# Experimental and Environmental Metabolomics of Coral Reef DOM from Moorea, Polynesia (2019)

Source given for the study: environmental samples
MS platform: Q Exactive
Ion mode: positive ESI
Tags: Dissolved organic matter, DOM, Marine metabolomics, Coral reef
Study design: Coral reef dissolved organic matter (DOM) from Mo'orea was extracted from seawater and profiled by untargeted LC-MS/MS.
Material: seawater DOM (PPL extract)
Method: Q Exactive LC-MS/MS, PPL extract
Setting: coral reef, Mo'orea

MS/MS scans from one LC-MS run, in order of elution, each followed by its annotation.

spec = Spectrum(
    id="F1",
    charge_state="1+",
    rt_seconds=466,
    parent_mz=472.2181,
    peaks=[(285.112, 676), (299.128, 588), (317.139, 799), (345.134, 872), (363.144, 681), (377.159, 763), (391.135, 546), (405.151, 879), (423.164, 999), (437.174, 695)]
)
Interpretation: Composition C22H34NO10+; not identified further.
Peak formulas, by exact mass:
- m/z 345.134 C19H21O6+
- m/z 363.144 C19H23O7+
- m/z 377.159 C20H25O7+ (loss of C2H9NO3)
- m/z 423.164 C21H27O9+ (loss of CH7NO)

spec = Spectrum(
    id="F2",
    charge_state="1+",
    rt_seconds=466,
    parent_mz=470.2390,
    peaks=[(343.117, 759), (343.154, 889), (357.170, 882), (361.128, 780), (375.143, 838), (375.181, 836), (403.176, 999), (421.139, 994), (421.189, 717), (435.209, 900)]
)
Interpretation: Composition C23H36NO9+; not identified further.
Peak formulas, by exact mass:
- m/z 343.154 C20H23O5+
- m/z 357.170 C21H25O5+
- m/z 375.143 C20H23O7+ (loss of C3H13NO2)
- m/z 375.181 C21H27O6+ (loss of C2H9NO3)
- m/z 403.176 C22H27O7+ (loss of CH9NO2)

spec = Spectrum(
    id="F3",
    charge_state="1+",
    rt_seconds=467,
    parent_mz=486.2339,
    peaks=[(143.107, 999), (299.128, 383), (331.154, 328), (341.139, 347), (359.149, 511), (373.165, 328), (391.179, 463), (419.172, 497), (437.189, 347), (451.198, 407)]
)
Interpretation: Likely formula C23H32O10 ([M+NH4]+, ion C23H36NO10+).
Peak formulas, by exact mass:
- m/z 143.107 C8H15O2+
- m/z 341.139 C20H21O5+
- m/z 359.149 C20H23O6+
- m/z 373.165 C21H25O6+
